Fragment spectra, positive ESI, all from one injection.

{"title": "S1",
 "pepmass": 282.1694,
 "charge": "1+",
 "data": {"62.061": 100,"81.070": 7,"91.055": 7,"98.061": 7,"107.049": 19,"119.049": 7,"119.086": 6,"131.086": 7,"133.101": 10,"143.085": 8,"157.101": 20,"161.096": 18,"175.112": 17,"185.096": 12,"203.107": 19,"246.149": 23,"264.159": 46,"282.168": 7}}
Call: Composition C15H24NO4+; not identified further. (p = 1.00). RT 8.9 min.
Peak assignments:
  62.061: C2H8NO+
  81.070: C6H9+
  91.055: C7H7+ (C8H17NO4 lost)
  98.061: C5H8NO+ (C10H16O3 lost)
  107.049: C7H7O+ (C8H17NO3 lost)
  119.049: C8H7O+ (C7H17NO3 lost)
  119.086: C9H11+ (C6H13NO4 lost)
  131.086: C10H11+ (C5H13NO4 lost)
  133.101: C10H13+ (C5H11NO4 lost)
  143.085: C11H11+ (C4H13NO4 lost)
  157.101: C12H13+ (C3H11NO4 lost)
  161.096: C11H13O+ (C4H11NO3 lost)
  175.112: C12H15O+ (C3H9NO3 lost)
  185.096: C13H13O+ (C2H11NO3 lost)
  203.107: C13H15O2+ (C2H9NO2 lost)
  246.149: C15H20NO2+ (2 H2O lost)
  264.159: C15H22NO3+ (H2O lost)
  282.168: precursor

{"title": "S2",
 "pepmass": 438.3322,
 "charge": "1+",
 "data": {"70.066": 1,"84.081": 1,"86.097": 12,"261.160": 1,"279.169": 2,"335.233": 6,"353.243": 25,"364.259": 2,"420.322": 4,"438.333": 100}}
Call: Ion C24H44N3O4+; neutral C24H43N3O4, RDBE 5; structure open. RT 9.0 min.
Peak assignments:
  86.097: C5H12N+
  335.233: C19H31N2O3+ (C5H13NO lost)
  353.243: C19H33N2O4+ (C5H11N lost)
  420.322: C24H42N3O3+ (H2O lost)
  438.333: precursor

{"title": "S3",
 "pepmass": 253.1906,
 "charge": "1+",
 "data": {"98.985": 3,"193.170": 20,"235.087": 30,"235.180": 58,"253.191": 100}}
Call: Composition C14H25N2O2+; not identified further. (p = 0.95). RT 9.0 min.
Peak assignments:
  193.170: C12H21N2+ (C2H4O2 lost)
  235.180: C14H23N2O+ (H2O lost)
  253.191: precursor

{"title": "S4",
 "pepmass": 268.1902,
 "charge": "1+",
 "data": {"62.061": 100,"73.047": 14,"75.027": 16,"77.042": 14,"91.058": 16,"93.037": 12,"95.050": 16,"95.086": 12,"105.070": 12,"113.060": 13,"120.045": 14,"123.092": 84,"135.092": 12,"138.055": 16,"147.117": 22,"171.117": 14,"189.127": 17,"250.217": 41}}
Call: Composition C15H26NO3+; not identified further. (p = 0.99). RT 9.0 min.
Peak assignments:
  62.061: C2H8NO+
  95.050: C6H7O+ (C9H19NO2 lost)
  95.086: C7H11+ (C8H15NO3 lost)
  105.070: C8H9+ (C7H17NO3 lost)
  113.060: C6H9O2+ (C9H17NO lost)
  120.045: C7H6NO+ (C8H20O2 lost)
  138.055: C7H8NO2+ (C8H18O lost)
  147.117: C11H15+ (C4H11NO3 lost)
  171.117: C13H15+ (C2H11NO3 lost)
  189.127: C13H17O+ (C2H9NO2 lost)

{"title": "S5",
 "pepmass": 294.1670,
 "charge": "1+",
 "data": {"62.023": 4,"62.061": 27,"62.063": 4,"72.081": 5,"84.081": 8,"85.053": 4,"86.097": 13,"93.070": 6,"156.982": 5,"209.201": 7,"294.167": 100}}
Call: Composition C14H25NNaO4+; not identified further. Another ion of the same compound would help confirm this. (p = 0.94). RT 9.0 min.
Peak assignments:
  62.023: CH4NO2+
  62.061: C2H8NO+
  72.081: C4H10N+
  84.081: C5H10N+
  86.097: C5H12N+
  93.070: C7H9+
  294.167: precursor

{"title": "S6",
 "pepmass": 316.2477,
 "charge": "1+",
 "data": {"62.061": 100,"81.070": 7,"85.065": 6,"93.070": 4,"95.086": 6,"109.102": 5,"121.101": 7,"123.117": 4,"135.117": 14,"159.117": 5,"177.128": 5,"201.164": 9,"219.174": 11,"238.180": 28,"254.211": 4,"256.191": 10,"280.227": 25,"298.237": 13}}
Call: Composition C17H34NO4+; not identified further. (p = 1.00). RT 9.0 min.
Peak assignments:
  62.061: C2H8NO+
  81.070: C6H9+
  85.065: C5H9O+
  93.070: C7H9+
  95.086: C7H11+
  109.102: C8H13+
  121.101: C9H13+ (C8H21NO4 lost)
  135.117: C10H15+ (C7H19NO4 lost)
  159.117: C12H15+ (C5H19NO4 lost)
  201.164: C15H21+ (C2H13NO4 lost)
  219.174: C15H23O+ (C2H11NO3 lost)
  238.180: C14H24NO2+ (C3H10O2 lost)
  256.191: C14H26NO3+ (C3H8O lost)
  280.227: C17H30NO2+ (2 H2O lost)

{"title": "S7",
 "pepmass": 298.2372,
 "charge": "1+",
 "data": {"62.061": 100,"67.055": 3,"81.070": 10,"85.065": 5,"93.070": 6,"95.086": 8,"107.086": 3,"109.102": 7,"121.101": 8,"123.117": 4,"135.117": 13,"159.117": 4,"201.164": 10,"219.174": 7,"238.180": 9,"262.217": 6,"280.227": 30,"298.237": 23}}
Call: Composition C17H32NO3+; not identified further. (p = 1.00). RT 9.0 min.
Peak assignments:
  62.061: C2H8NO+
  81.070: C6H9+
  85.065: C5H9O+
  93.070: C7H9+
  95.086: C7H11+
  109.102: C8H13+ (C9H19NO3 lost)
  121.101: C9H13+ (C8H19NO3 lost)
  123.117: C9H15+ (C8H17NO3 lost)
  135.117: C10H15+ (C7H17NO3 lost)
  201.164: C15H21+ (C2H11NO3 lost)
  219.174: C15H23O+ (C2H9NO2 lost)
  238.180: C14H24NO2+ (C3H8O lost)
  262.217: C17H28NO+ (2 H2O lost)
  298.237: precursor

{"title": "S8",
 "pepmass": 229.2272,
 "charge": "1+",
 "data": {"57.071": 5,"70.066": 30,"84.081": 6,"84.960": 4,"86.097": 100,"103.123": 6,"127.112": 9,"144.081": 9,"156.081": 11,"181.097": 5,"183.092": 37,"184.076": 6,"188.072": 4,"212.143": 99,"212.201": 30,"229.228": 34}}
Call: Ion C13H29N2O+, likely [M+H]+ of C13H28N2O; structure open. (p = 0.96). RT 9.0 min.
Peak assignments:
  57.071: C4H9+ (C9H20N2O lost)
  70.066: C4H8N+ (C9H21NO lost)
  84.081: C5H10N+ (C8H19NO lost)
  86.097: C5H12N+ (C8H17NO lost)
  103.123: C5H15N2+ (C8H14O lost)
  127.112: C8H15O+ (C5H14N2 lost)
  212.201: C13H26NO+ (NH3 lost)
  229.228: precursor

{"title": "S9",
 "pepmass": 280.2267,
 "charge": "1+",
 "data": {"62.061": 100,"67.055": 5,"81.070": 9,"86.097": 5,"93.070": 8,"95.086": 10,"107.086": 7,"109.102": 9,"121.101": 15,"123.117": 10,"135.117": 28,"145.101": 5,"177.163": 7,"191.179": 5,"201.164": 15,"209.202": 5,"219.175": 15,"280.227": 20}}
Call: Lipid: NAE 15:3 (C17H29NO2, [M+H]+). May be an in-source fragment of S6. RT 9.0 min.
Peak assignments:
  62.061: C2H8NO+
  67.055: C5H7+
  81.070: C6H9+ (C11H21NO2 lost)
  93.070: C7H9+ (C10H21NO2 lost)
  95.086: C7H11+ (C10H19NO2 lost)
  107.086: C8H11+ (C9H19NO2 lost)
  109.102: C8H13+ (C9H17NO2 lost)
  121.101: C9H13+ (C8H17NO2 lost)
  123.117: C9H15+ (C8H15NO2 lost)
  135.117: C10H15+ (C7H15NO2 lost)
  145.101: C11H13+ (C6H17NO2 lost)
  177.163: C13H21+ (C4H9NO2 lost)
  191.179: C14H23+ (C3H7NO2 lost)
  201.164: C15H21+ (C2H9NO2 lost)
  219.175: C15H23O+ (C2H7NO lost)
  280.227: precursor

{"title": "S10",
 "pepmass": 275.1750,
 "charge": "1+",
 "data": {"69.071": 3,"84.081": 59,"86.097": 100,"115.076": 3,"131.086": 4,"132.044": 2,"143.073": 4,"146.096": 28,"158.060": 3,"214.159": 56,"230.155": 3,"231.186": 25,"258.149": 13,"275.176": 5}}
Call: Tentative composition C16H23N2O2+. (p = 0.81). RT 9.0 min.
Peak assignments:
  84.081: C5H10N+ (C11H13NO2 lost)
  86.097: C5H12N+ (C11H11NO2 lost)
  146.096: C10H12N+ (C6H11NO2 lost)
  214.159: C15H20N+ (CH3NO2 lost)
  231.186: C15H23N2+ (CO2 lost)
  275.176: precursor

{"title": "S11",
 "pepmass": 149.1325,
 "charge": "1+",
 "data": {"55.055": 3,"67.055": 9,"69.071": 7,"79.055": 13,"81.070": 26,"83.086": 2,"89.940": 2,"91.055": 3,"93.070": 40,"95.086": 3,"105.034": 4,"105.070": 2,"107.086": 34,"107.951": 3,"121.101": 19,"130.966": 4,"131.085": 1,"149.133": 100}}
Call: Composition C11H17+; not identified further. (p = 1.00). RT 9.0 min.
Peak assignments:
  55.055: C4H7+ (C7H10 lost)
  67.055: C5H7+ (C6H10 lost)
  69.071: C5H9+ (C6H8 lost)
  79.055: C6H7+ (C5H10 lost)
  81.070: C6H9+ (C5H8 lost)
  83.086: C6H11+ (C5H6 lost)
  91.055: C7H7+ (C4H10 lost)
  93.070: C7H9+ (C4H8 lost)
  95.086: C7H11+ (C4H6 lost)
  105.070: C8H9+ (C3H8 lost)
  107.086: C8H11+ (C3H6 lost)
  121.101: C9H13+ (C2H4 lost)
  149.133: precursor

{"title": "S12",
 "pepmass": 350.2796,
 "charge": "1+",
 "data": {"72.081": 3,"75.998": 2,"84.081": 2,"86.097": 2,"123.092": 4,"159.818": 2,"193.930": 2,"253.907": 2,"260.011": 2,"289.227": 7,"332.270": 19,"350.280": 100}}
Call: Composition C20H36N3O2+; not identified further. (p = 0.96). RT 9.0 min.
Peak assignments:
  72.081: C4H10N+
  84.081: C5H10N+
  86.097: C5H12N+
  123.092: C7H11N2+
  332.270: C20H34N3O+ (H2O lost)
  350.280: precursor

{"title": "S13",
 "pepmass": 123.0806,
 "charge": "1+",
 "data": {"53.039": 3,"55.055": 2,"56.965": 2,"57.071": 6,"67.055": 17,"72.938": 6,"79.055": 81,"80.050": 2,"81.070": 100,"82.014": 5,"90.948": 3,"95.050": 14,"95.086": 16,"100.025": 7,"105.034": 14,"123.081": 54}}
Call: Composition C8H11O+; not identified further. (p = 1.00). RT 9.0 min.
Peak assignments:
  57.071: C4H9+ (C4H2O lost)
  67.055: C5H7+ (C3H4O lost)
  79.055: C6H7+ (C2H4O lost)
  81.070: C6H9+ (C2H2O lost)
  95.050: C6H7O+ (C2H4 lost)
  95.086: C7H11+ (CO lost)
  123.081: precursor

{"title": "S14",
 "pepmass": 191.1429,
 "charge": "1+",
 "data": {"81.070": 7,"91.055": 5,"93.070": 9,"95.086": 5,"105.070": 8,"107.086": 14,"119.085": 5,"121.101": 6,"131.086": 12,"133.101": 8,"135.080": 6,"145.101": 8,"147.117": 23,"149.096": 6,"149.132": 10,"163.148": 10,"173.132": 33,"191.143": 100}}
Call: Composition C13H19O+; not identified further. (p = 1.00). RT 9.1 min.
Peak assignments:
  81.070: C6H9+ (C7H10O lost)
  91.055: C7H7+ (C6H12O lost)
  93.070: C7H9+ (C6H10O lost)
  95.086: C7H11+ (C6H8O lost)
  105.070: C8H9+ (C5H10O lost)
  107.086: C8H11+ (C5H8O lost)
  119.085: C9H11+ (C4H8O lost)
  121.101: C9H13+ (C4H6O lost)
  131.086: C10H11+ (C3H8O lost)
  133.101: C10H13+ (C3H6O lost)
  135.080: C9H11O+ (C4H8 lost)
  145.101: C11H13+ (C2H6O lost)
  147.117: C11H15+ (C2H4O lost)
  149.096: C10H13O+ (C3H6 lost)
  149.132: C11H17+ (C2H2O lost)
  163.148: C12H19+ (CO lost)
  173.132: C13H17+ (H2O lost)
  191.143: precursor

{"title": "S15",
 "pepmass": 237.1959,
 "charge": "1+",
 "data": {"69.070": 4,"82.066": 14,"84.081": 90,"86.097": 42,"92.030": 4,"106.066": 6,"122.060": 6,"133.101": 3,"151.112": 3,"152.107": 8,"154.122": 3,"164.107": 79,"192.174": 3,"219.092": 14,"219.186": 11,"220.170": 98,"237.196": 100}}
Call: Ion C14H25N2O+, likely [M+H]+ of C14H24N2O; structure open. (p = 0.87). RT 9.1 min.
Peak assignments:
  82.066: C5H8N+ (C9H17NO lost)
  84.081: C5H10N+ (C9H15NO lost)
  86.097: C5H12N+ (C9H13NO lost)
  106.066: C7H8N+ (C7H17NO lost)
  122.060: C7H8NO+ (C7H17N lost)
  152.107: C9H14NO+ (C5H11N lost)
  164.107: C10H14NO+ (C4H11N lost)
  219.186: C14H23N2+ (H2O lost)
  220.170: C14H22NO+ (NH3 lost)
  237.196: precursor

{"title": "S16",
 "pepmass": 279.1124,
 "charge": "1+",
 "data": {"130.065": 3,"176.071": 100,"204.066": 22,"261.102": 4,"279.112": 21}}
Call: Ion C17H15N2O2+, likely [M+H]+ of C17H14N2O2; structure open. (p = 1.00). RT 9.1 min.
Peak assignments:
  176.071: C10H10NO2+ (C7H5N lost)
  261.102: C17H13N2O+ (H2O lost)
  279.112: precursor

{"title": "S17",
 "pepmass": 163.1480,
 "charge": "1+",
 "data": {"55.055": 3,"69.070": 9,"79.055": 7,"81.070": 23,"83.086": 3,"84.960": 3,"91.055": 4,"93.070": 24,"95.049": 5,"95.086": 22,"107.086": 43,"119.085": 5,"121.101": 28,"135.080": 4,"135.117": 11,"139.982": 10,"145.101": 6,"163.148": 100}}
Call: Composition C12H19+; not identified further. (p = 1.00). RT 9.1 min.
Peak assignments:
  55.055: C4H7+ (C8H12 lost)
  69.070: C5H9+ (C7H10 lost)
  79.055: C6H7+ (C6H12 lost)
  81.070: C6H9+ (C6H10 lost)
  83.086: C6H11+ (C6H8 lost)
  91.055: C7H7+ (C5H12 lost)
  93.070: C7H9+ (C5H10 lost)
  95.086: C7H11+ (C5H8 lost)
  107.086: C8H11+ (C4H8 lost)
  119.085: C9H11+ (C3H8 lost)
  121.101: C9H13+ (C3H6 lost)
  135.117: C10H15+ (C2H4 lost)
  163.148: precursor

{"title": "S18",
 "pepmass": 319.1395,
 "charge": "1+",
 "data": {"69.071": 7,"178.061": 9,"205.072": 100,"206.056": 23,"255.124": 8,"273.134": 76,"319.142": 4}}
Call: Ion C15H19N4O4+, likely [M+H]+ of C15H18N4O4; structure open. Likely class: Carboxylic acids and derivatives. (p = 0.99). RT 9.2 min.
Peak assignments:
  69.071: C5H9+
  178.061: C8H8N3O2+ (C7H11NO2 lost)
  205.072: C9H9N4O2+ (C6H10O2 lost)
  206.056: C9H8N3O3+ (C6H11NO lost)
  255.124: C14H15N4O+ (CH2O2 + H2O lost)
  319.142: precursor
Structure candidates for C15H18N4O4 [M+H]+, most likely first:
  CCC(C)C(NC(=O)c1ccc2nc(C)[nH]c(=O)c2n1)C(=O)O (in silico), p=0.15
  not listed, p=0.85

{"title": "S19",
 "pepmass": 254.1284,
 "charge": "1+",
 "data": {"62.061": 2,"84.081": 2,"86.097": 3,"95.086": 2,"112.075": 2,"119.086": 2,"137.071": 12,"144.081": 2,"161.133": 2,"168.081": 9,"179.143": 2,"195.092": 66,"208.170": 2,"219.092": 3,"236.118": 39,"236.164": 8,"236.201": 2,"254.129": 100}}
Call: Composition C15H16N3O+; not identified further. (p = 0.96). RT 9.2 min.
Peak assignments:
  137.071: C7H9N2O+ (C8H7N lost)
  168.081: C12H10N+ (C3H6N2O lost)
  195.092: C13H11N2+ (C2H5NO lost)
  219.092: C15H11N2+ (H2O + NH3 lost)
  236.118: C15H14N3+ (H2O lost)
  254.129: precursor

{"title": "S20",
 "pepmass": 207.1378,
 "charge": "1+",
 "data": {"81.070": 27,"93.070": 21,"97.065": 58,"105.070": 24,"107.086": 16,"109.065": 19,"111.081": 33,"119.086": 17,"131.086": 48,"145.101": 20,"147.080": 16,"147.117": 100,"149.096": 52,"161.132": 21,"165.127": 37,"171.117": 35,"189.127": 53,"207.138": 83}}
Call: Composition C13H19O2+; not identified further. (p = 1.00). RT 9.2 min.
Peak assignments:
  81.070: C6H9+ (C7H10O2 lost)
  93.070: C7H9+ (C6H10O2 lost)
  97.065: C6H9O+ (C7H10O lost)
  105.070: C8H9+ (C5H10O2 lost)
  107.086: C8H11+ (C5H8O2 lost)
  109.065: C7H9O+ (C6H10O lost)
  111.081: C7H11O+ (C6H8O lost)
  119.086: C9H11+ (C4H8O2 lost)
  131.086: C10H11+ (C3H8O2 lost)
  145.101: C11H13+ (C2H6O2 lost)
  147.080: C10H11O+ (C3H8O lost)
  147.117: C11H15+ (C2H4O2 lost)
  149.096: C10H13O+ (C3H6O lost)
  161.132: C12H17+ (CH2O2 lost)
  165.127: C11H17O+ (C2H2O lost)
  171.117: C13H15+ (2 H2O lost)
  189.127: C13H17O+ (H2O lost)
  207.138: precursor

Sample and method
Organism: Caenorhabditis elegans
MS platform: Q Exactive HF
Study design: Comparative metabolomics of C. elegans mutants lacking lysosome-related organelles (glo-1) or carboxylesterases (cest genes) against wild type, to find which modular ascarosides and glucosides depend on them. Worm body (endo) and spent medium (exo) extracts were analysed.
Run details: method: MS2 acquisition: top5; genotype: wild type (N2); material: spent medium (exo-metabolome)
Project: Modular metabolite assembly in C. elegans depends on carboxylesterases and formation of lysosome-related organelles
